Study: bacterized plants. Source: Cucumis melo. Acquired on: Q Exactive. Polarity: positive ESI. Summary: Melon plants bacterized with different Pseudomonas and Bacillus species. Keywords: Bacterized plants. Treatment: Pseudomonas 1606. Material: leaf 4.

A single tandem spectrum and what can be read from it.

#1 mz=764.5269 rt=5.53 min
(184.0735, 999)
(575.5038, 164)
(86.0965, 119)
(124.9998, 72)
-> Formula only (level 4): ion C43H75NO8P+; adduct uncertain.
Annotated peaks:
  86.0965 = C5H12N+
  124.9998 = C2H6O4P+
  184.0735 = C5H15NO4P+
  575.5038 = C37H67O4+ (C6H8NO4P lost)
